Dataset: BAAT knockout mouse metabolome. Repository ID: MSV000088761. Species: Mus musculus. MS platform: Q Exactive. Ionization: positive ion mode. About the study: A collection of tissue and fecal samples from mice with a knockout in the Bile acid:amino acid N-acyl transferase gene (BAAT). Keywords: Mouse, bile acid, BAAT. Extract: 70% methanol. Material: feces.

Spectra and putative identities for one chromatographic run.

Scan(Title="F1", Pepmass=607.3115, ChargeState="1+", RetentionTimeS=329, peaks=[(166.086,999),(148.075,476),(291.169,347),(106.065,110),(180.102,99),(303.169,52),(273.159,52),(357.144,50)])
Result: Likely formula C33H42N4O7 ([M+H]+, ion C33H43N4O7+). Likely class: Tetrapyrroles and derivatives. Confidence 0.96.
Annotated peaks: m/z 106.065 C7H8N+; m/z 148.075 C9H10NO+; m/z 166.086 C9H12NO2+; m/z 180.102 C10H14NO2+; m/z 273.159 C16H21N2O2+; m/z 291.169 C16H23N2O3+; m/z 303.169 C17H23N2O3+; m/z 357.144 C19H21N2O5+

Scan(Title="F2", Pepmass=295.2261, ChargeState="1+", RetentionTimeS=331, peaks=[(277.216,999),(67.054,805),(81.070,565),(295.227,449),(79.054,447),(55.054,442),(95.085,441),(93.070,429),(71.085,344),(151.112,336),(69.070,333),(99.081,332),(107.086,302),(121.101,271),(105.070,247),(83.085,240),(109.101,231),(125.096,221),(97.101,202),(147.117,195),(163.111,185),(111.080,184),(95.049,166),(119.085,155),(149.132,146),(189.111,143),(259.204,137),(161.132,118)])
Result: The ion is C18H31O3+. Confidence 1.00.
Annotated peaks: m/z 55.054 C4H7+; m/z 67.054 C5H7+; m/z 69.070 C5H9+; m/z 71.085 C5H11+; m/z 79.054 C6H7+; m/z 81.070 C6H9+; m/z 83.085 C6H11+; m/z 93.070 C7H9+; m/z 95.049 C6H7O+; m/z 95.085 C7H11+; m/z 97.101 C7H13+; m/z 99.081 C6H11O+; m/z 105.070 C8H9+; m/z 107.086 C8H11+; m/z 109.101 C8H13+; m/z 111.080 C7H11O+; m/z 119.085 C9H11+; m/z 121.101 C9H13+; m/z 125.096 C8H13O+; m/z 147.117 C11H15+; m/z 149.132 C11H17+; m/z 151.112 C10H15O+; m/z 161.132 C12H17+; m/z 163.111 C11H15O+; m/z 259.204 C18H27O+ (2 H2O lost); m/z 277.216 C18H29O2+ (H2O lost); m/z 295.227 precursor

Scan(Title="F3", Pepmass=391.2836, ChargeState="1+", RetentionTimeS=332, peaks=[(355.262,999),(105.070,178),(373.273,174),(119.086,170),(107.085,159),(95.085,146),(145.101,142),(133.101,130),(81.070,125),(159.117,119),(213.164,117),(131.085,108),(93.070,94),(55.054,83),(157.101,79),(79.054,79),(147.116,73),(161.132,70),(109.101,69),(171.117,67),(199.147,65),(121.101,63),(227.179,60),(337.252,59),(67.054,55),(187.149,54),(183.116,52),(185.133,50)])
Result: Neutral formula C24H40O5 ([M+H-H2O]+); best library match cholic acid, SMILES CC(CCC(=O)O)C1CCC2C3C(O)CC4CC(O)CCC4(C)C3CC(O)C12C. Compound class: Lipids and lipid-like molecules / Steroids and steroid derivatives.
Annotated peaks: m/z 55.054 C4H7+; m/z 67.054 C5H7+; m/z 79.054 C6H7+; m/z 81.070 C6H9+; m/z 93.070 C7H9+; m/z 95.085 C7H11+; m/z 105.070 C8H9+; m/z 107.085 C8H11+; m/z 109.101 C8H13+; m/z 119.086 C9H11+; m/z 121.101 C9H13+; m/z 131.085 C10H11+; m/z 133.101 C10H13+; m/z 145.101 C11H13+; m/z 147.116 C11H15+; m/z 157.101 C12H13+; m/z 159.117 C12H15+; m/z 161.132 C12H17+; m/z 171.117 C13H15+; m/z 183.116 C14H15+; m/z 185.133 C14H17+; m/z 199.147 C15H19+; m/z 213.164 C16H21+; m/z 227.179 C17H23+; m/z 337.252 C24H33O+ (3 H2O lost); m/z 355.262 C24H35O2+ (2 H2O lost); m/z 373.273 C24H37O3+ (H2O lost)

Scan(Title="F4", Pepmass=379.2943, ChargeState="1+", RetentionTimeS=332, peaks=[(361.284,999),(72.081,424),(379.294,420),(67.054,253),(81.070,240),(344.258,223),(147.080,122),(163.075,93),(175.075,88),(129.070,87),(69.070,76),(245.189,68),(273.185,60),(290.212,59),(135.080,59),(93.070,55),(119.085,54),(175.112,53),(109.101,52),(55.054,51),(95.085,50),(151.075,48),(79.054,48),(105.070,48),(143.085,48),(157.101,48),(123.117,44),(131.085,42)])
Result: Best ion formula, uncertain: C22H39N2O3+. Confidence 0.78.
Annotated peaks: m/z 55.054 C4H7+; m/z 67.054 C5H7+; m/z 69.070 C5H9+; m/z 72.081 C4H10N+; m/z 79.054 C6H7+; m/z 81.070 C6H9+; m/z 93.070 C7H9+; m/z 95.085 C7H11+; m/z 105.070 C8H9+; m/z 109.101 C8H13+; m/z 119.085 C9H11+; m/z 123.117 C9H15+; m/z 129.070 C10H9+; m/z 131.085 C10H11+; m/z 135.080 C9H11O+; m/z 143.085 C11H11+; m/z 147.080 C10H11O+; m/z 151.075 C9H11O2+; m/z 157.101 C12H13+; m/z 163.075 C10H11O2+; m/z 175.075 C11H11O2+; m/z 175.112 C12H15O+; m/z 245.189 C17H25O+; m/z 290.212 C18H28NO2+ (C4H11NO lost); m/z 344.258 C22H34NO2+ (H2O + NH3 lost); m/z 361.284 C22H37N2O2+ (H2O lost); m/z 379.294 precursor

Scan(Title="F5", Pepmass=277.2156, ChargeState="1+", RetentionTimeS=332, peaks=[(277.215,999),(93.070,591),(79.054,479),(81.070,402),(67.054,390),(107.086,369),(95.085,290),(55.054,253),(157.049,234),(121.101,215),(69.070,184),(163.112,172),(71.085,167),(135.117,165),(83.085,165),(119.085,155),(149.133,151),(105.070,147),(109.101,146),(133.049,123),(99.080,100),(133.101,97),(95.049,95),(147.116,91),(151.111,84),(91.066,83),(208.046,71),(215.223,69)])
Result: The ion is C18H29O2+. Confidence 1.00.
Annotated peaks: m/z 55.054 C4H7+; m/z 67.054 C5H7+; m/z 69.070 C5H9+; m/z 71.085 C5H11+; m/z 79.054 C6H7+; m/z 81.070 C6H9+; m/z 83.085 C6H11+; m/z 93.070 C7H9+; m/z 95.049 C6H7O+; m/z 95.085 C7H11+; m/z 99.080 C6H11O+; m/z 105.070 C8H9+; m/z 107.086 C8H11+; m/z 109.101 C8H13+; m/z 119.085 C9H11+; m/z 121.101 C9H13+; m/z 133.101 C10H13+; m/z 135.117 C10H15+; m/z 147.116 C11H15+; m/z 149.133 C11H17+; m/z 151.111 C10H15O+; m/z 163.112 C11H15O+; m/z 277.215 precursor

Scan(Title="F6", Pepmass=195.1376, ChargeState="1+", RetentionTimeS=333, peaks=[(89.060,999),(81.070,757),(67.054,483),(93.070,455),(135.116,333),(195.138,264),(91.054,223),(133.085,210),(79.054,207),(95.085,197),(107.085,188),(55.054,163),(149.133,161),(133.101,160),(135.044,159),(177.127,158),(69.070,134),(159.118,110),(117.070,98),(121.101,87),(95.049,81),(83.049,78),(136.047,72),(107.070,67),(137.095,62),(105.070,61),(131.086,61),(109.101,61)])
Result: The ion is C12H19O2+. Confidence 1.00.
Annotated peaks: m/z 55.054 C4H7+; m/z 67.054 C5H7+; m/z 69.070 C5H9+; m/z 79.054 C6H7+; m/z 81.070 C6H9+; m/z 83.049 C5H7O+; m/z 91.054 C7H7+; m/z 93.070 C7H9+; m/z 95.049 C6H7O+; m/z 95.085 C7H11+; m/z 105.070 C8H9+ (C4H10O2 lost); m/z 107.085 C8H11+ (C4H8O2 lost); m/z 109.101 C8H13+ (C4H6O2 lost); m/z 117.070 C9H9+ (C3H10O2 lost); m/z 121.101 C9H13+ (C3H6O2 lost); m/z 131.086 C10H11+ (C2H8O2 lost); m/z 133.101 C10H13+ (C2H6O2 lost); m/z 135.116 C10H15+ (C2H4O2 lost); m/z 137.095 C9H13O+ (C3H6O lost); m/z 149.133 C11H17+ (CH2O2 lost); m/z 177.127 C12H17O+ (H2O lost); m/z 195.138 precursor

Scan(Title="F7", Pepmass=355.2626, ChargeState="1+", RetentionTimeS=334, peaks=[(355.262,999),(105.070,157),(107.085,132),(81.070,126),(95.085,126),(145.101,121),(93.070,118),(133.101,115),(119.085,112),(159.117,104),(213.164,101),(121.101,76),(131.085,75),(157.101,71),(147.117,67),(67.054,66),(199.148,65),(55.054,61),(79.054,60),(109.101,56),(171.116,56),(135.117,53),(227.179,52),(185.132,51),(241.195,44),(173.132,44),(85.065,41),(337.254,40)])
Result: The ion is C24H35O2+. Likely class: Steroids and steroid derivatives. May be an in-source fragment. Confidence 1.00.
Annotated peaks: m/z 55.054 C4H7+; m/z 67.054 C5H7+; m/z 79.054 C6H7+; m/z 81.070 C6H9+; m/z 85.065 C5H9O+; m/z 93.070 C7H9+; m/z 95.085 C7H11+; m/z 105.070 C8H9+; m/z 107.085 C8H11+; m/z 109.101 C8H13+; m/z 119.085 C9H11+; m/z 121.101 C9H13+; m/z 131.085 C10H11+; m/z 133.101 C10H13+; m/z 135.117 C10H15+; m/z 145.101 C11H13+; m/z 147.117 C11H15+; m/z 157.101 C12H13+; m/z 159.117 C12H15+; m/z 171.116 C13H15+; m/z 173.132 C13H17+; m/z 185.132 C14H17+; m/z 199.148 C15H19+; m/z 213.164 C16H21+; m/z 227.179 C17H23+; m/z 241.195 C18H25+; m/z 355.262 precursor

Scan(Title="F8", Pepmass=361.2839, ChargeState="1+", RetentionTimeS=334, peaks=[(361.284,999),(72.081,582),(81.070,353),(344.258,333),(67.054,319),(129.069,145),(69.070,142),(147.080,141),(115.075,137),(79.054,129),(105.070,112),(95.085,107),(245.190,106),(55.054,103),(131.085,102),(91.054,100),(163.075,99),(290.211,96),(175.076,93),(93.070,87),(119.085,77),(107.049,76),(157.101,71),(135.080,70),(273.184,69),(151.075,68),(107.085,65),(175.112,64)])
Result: Best ion formula, uncertain: C22H37N2O2+. Confidence 0.52.
Annotated peaks: m/z 55.054 C4H7+; m/z 67.054 C5H7+; m/z 69.070 C5H9+; m/z 72.081 C4H10N+; m/z 79.054 C6H7+; m/z 81.070 C6H9+; m/z 91.054 C7H7+; m/z 93.070 C7H9+; m/z 95.085 C7H11+; m/z 105.070 C8H9+; m/z 107.049 C7H7O+; m/z 107.085 C8H11+; m/z 115.075 C6H11O2+; m/z 119.085 C9H11+; m/z 129.069 C10H9+; m/z 131.085 C10H11+; m/z 135.080 C9H11O+; m/z 147.080 C10H11O+; m/z 151.075 C9H11O2+; m/z 157.101 C12H13+; m/z 163.075 C10H11O2+; m/z 175.076 C11H11O2+; m/z 175.112 C12H15O+; m/z 245.190 C17H25O+; m/z 273.184 C18H25O2+ (C4H12N2 lost); m/z 290.211 C18H28NO2+ (C4H9N lost); m/z 344.258 C22H34NO2+ (NH3 lost); m/z 361.284 precursor

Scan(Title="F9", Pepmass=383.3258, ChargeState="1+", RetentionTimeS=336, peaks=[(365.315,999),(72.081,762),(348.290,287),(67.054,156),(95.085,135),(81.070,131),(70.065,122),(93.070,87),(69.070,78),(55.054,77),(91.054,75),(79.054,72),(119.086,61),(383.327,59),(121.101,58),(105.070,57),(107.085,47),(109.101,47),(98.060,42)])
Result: Likely formula C22H42N2O3 ([M+H]+, ion C22H43N2O3+). Confidence 0.98.
Annotated peaks: m/z 55.054 C4H7+; m/z 67.054 C5H7+; m/z 69.070 C5H9+; m/z 70.065 C4H8N+; m/z 72.081 C4H10N+; m/z 79.054 C6H7+; m/z 81.070 C6H9+; m/z 91.054 C7H7+; m/z 93.070 C7H9+; m/z 95.085 C7H11+; m/z 98.060 C5H8NO+; m/z 105.070 C8H9+; m/z 107.085 C8H11+; m/z 109.101 C8H13+; m/z 119.086 C9H11+; m/z 121.101 C9H13+; m/z 348.290 C22H38NO2+ (H2O + NH3 lost); m/z 365.315 C22H41N2O2+ (H2O lost); m/z 383.327 precursor

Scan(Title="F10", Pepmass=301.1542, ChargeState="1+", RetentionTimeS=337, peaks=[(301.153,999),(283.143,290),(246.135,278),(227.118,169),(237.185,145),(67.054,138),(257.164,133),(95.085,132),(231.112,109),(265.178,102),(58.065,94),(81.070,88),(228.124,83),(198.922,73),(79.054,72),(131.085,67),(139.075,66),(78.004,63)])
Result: Likely formula C17H20N2O3 ([M+H]+, ion C17H21N2O3+). Confidence 0.72.
Ranked candidates for C17H20N2O3 [M+H]+: C=CC1=C(C)C(=O)NC1=CC1=NC(C)C(CCC(=O)O)=C1C, p=0.16; C=CC1=C(C)C(=Cc2[nH]c(C)c(CCC(=O)O)c2C)NC1=O, p=0.06; none of these, p=0.78
Annotated peaks: m/z 58.065 C3H8N+; m/z 67.054 C5H7+; m/z 79.054 C6H7+; m/z 81.070 C6H9+; m/z 95.085 C7H11+; m/z 131.085 C10H11+; m/z 139.075 C8H11O2+; m/z 227.118 C14H15N2O+ (C3H6O2 lost); m/z 231.112 C13H15N2O2+ (C4H6O lost); m/z 246.135 C14H18N2O2+•; m/z 257.164 C16H21N2O+ (CO2 lost); m/z 283.143 C17H19N2O2+ (H2O lost); m/z 301.153 precursor

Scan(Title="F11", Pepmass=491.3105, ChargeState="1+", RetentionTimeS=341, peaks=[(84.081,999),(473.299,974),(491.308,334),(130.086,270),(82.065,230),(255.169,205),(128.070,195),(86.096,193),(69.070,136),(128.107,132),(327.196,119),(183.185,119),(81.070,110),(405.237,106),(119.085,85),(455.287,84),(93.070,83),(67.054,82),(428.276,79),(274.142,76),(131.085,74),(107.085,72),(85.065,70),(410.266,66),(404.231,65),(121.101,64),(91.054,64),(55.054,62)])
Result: The ion is C27H43N2O6+. Confidence 0.97.
Annotated peaks: m/z 55.054 C4H7+; m/z 67.054 C5H7+; m/z 69.070 C5H9+; m/z 81.070 C6H9+; m/z 82.065 C5H8N+; m/z 84.081 C5H10N+; m/z 85.065 C5H9O+; m/z 86.096 C5H12N+; m/z 91.054 C7H7+; m/z 93.070 C7H9+; m/z 107.085 C8H11+; m/z 119.085 C9H11+; m/z 121.101 C9H13+; m/z 128.070 C6H10NO2+; m/z 128.107 C7H14NO+; m/z 130.086 C6H12NO2+; m/z 131.085 C10H11+; m/z 183.185 C11H23N2+; m/z 255.169 C13H23N2O3+; m/z 327.196 C21H27O3+; m/z 405.237 C22H33N2O5+ (C5H10O lost); m/z 473.299 C27H41N2O5+ (H2O lost); m/z 491.308 precursor

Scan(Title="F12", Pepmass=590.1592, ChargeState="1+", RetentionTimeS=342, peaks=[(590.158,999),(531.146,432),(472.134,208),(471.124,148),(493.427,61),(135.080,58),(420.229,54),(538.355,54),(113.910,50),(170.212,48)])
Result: No confident match or formula.

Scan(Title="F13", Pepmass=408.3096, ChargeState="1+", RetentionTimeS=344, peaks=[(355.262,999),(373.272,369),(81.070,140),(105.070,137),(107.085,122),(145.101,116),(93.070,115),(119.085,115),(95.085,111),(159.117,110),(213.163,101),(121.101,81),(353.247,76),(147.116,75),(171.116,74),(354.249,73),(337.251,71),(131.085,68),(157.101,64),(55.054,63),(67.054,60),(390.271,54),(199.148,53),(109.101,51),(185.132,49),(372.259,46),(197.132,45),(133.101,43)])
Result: The ion is C24H42NO4+. Likely class: Steroids and steroid derivatives. Confidence 1.00.
Ranked candidates for C24H38O4 [M+NH4]+: Apocholic acid, CC(CCC(=O)O)C1CCC2=C3CCC4CC(O)CCC4(C)C3CC(O)C21C, p=0.37; 7alpha-hydroxy-3-oxo-5beta-cholan-24-oate, CC(CCC(=O)O)C1CCC2C3C(O)CC4CC(=O)CCC4(C)C3CCC12C, p=0.07; none of these, p=0.56
Annotated peaks: m/z 55.054 C4H7+; m/z 67.054 C5H7+; m/z 81.070 C6H9+; m/z 93.070 C7H9+; m/z 95.085 C7H11+; m/z 105.070 C8H9+; m/z 107.085 C8H11+; m/z 109.101 C8H13+; m/z 119.085 C9H11+; m/z 121.101 C9H13+; m/z 131.085 C10H11+; m/z 133.101 C10H13+; m/z 145.101 C11H13+; m/z 147.116 C11H15+; m/z 157.101 C12H13+; m/z 159.117 C12H15+; m/z 171.116 C13H15+; m/z 185.132 C14H17+; m/z 197.132 C15H17+; m/z 199.148 C15H19+; m/z 213.163 C16H21+; m/z 337.251 C24H33O+ (H9NO3 lost); m/z 355.262 C24H35O2+ (2 H2O + NH3 lost); m/z 373.272 C24H37O3+ (H2O + NH3 lost)

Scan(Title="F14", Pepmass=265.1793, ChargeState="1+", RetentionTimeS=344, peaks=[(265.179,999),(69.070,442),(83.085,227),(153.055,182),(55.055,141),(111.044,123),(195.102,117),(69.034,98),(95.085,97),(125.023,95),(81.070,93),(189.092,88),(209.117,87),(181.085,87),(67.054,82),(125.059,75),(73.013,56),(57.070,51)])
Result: The ion is C16H25O3+. Confidence 1.00.
Annotated peaks: m/z 55.055 C4H7+; m/z 57.070 C4H9+; m/z 67.054 C5H7+; m/z 69.034 C4H5O+; m/z 69.070 C5H9+; m/z 81.070 C6H9+; m/z 83.085 C6H11+; m/z 95.085 C7H11+; m/z 111.044 C6H7O2+; m/z 125.023 C6H5O3+; m/z 125.059 C7H9O2+; m/z 153.055 C8H9O3+; m/z 181.085 C10H13O3+ (C6H12 lost); m/z 195.102 C11H15O3+ (C5H10 lost); m/z 209.117 C12H17O3+ (C4H8 lost); m/z 265.179 precursor

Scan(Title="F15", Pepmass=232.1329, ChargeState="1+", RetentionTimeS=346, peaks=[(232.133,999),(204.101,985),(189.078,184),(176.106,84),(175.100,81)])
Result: Likely formula C14H17NO2 ([M+H]+, ion C14H18NO2+). Confidence 0.82.
Ranked candidates for C14H17NO2 [M+H]+: 6-ethoxy-3-ethyl-2-methyl-1H-quinolin-4-one, CCOc1ccc2[nH]c(C)c(CC)c(=O)c2c1, p=0.08; 6-ethoxy-2-ethyl-3-methyl-1H-quinolin-4-one, CCOc1ccc2[nH]c(CC)c(C)c(=O)c2c1, p=0.06; none of these, p=0.86
Annotated peaks: m/z 176.106 C11H14NO+ (C3H4O lost); m/z 189.078 C11H11NO2+•; m/z 204.101 C12H14NO2+ (C2H4 lost); m/z 232.133 precursor

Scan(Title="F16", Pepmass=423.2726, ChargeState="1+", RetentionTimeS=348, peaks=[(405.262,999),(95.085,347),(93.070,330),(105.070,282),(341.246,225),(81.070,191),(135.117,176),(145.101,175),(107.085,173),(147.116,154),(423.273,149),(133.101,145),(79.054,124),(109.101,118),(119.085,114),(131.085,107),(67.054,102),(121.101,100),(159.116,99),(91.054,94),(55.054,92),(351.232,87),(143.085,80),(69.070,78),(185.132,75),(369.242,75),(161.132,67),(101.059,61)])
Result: The ion is C24H39O6+. Confidence 0.97.
Annotated peaks: m/z 55.054 C4H7+; m/z 67.054 C5H7+; m/z 69.070 C5H9+; m/z 79.054 C6H7+; m/z 81.070 C6H9+; m/z 91.054 C7H7+; m/z 93.070 C7H9+; m/z 95.085 C7H11+; m/z 101.059 C5H9O2+; m/z 105.070 C8H9+; m/z 107.085 C8H11+; m/z 109.101 C8H13+; m/z 119.085 C9H11+; m/z 121.101 C9H13+; m/z 131.085 C10H11+; m/z 133.101 C10H13+; m/z 135.117 C10H15+; m/z 143.085 C11H11+; m/z 145.101 C11H13+; m/z 147.116 C11H15+; m/z 159.116 C12H15+; m/z 161.132 C12H17+; m/z 185.132 C14H17+; m/z 341.246 C23H33O2+ (CH6O4 lost); m/z 351.232 C24H31O2+ (H8O4 lost); m/z 369.242 C24H33O3+ (3 H2O lost); m/z 405.262 C24H37O5+ (H2O lost); m/z 423.273 precursor

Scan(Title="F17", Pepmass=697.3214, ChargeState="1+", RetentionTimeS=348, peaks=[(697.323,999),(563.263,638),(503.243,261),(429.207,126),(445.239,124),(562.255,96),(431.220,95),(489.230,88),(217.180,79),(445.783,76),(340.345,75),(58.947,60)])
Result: Not annotated.

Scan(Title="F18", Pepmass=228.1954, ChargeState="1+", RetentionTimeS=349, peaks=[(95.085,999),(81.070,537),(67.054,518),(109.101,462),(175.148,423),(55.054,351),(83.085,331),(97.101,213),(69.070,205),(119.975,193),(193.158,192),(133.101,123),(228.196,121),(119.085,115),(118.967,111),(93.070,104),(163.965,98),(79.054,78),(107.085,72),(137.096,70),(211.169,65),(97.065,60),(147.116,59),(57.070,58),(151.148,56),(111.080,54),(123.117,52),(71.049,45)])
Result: The ion is C13H26NO2+. Confidence 0.99.
Annotated peaks: m/z 55.054 C4H7+; m/z 57.070 C4H9+; m/z 67.054 C5H7+; m/z 69.070 C5H9+; m/z 71.049 C4H7O+; m/z 79.054 C6H7+; m/z 81.070 C6H9+; m/z 83.085 C6H11+; m/z 93.070 C7H9+; m/z 95.085 C7H11+; m/z 97.065 C6H9O+; m/z 97.101 C7H13+; m/z 107.085 C8H11+; m/z 109.101 C8H13+; m/z 111.080 C7H11O+; m/z 119.085 C9H11+; m/z 123.117 C9H15+; m/z 133.101 C10H13+ (C3H13NO2 lost); m/z 147.116 C11H15+ (C2H11NO2 lost); m/z 151.148 C11H19+ (C2H7NO2 lost); m/z 175.148 C13H19+ (2 H2O + NH3 lost); m/z 193.158 C13H21O+ (H2O + NH3 lost); m/z 211.169 C13H23O2+ (NH3 lost); m/z 228.196 precursor

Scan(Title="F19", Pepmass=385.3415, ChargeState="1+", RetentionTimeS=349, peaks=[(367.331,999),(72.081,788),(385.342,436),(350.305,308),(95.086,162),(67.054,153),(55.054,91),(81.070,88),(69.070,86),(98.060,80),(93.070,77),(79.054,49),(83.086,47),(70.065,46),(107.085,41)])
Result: Likely formula C22H44N2O3 ([M+H]+, ion C22H45N2O3+). Confidence 0.95.
Annotated peaks: m/z 55.054 C4H7+; m/z 67.054 C5H7+; m/z 69.070 C5H9+; m/z 70.065 C4H8N+; m/z 72.081 C4H10N+; m/z 79.054 C6H7+; m/z 81.070 C6H9+; m/z 83.086 C6H11+; m/z 93.070 C7H9+; m/z 95.086 C7H11+; m/z 98.060 C5H8NO+; m/z 107.085 C8H11+; m/z 350.305 C22H40NO2+ (H2O + NH3 lost); m/z 367.331 C22H43N2O2+ (H2O lost); m/z 385.342 precursor

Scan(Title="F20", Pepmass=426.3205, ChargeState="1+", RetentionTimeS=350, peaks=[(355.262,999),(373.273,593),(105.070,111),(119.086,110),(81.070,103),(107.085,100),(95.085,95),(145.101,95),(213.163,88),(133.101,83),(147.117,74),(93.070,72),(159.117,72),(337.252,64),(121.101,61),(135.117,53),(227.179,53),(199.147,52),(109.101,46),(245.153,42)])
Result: C24H40O5, seen as [M+NH4]+. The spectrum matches cholic acid, CC(CCC(=O)O)C1CCC2C3C(O)CC4CC(O)CCC4(C)C3CC(O)C12C (MSI level 2). Class: Steroids and steroid derivatives.
Annotated peaks: m/z 81.070 C6H9+; m/z 93.070 C7H9+; m/z 95.085 C7H11+; m/z 105.070 C8H9+; m/z 107.085 C8H11+; m/z 109.101 C8H13+; m/z 119.086 C9H11+; m/z 121.101 C9H13+; m/z 133.101 C10H13+; m/z 145.101 C11H13+; m/z 147.117 C11H15+; m/z 159.117 C12H15+; m/z 199.147 C15H19+; m/z 213.163 C16H21+; m/z 227.179 C17H23+; m/z 337.252 C24H33O+ (H11NO4 lost); m/z 355.262 C24H35O2+ (H9NO3 lost); m/z 373.273 C24H37O3+ (2 H2O + NH3 lost)
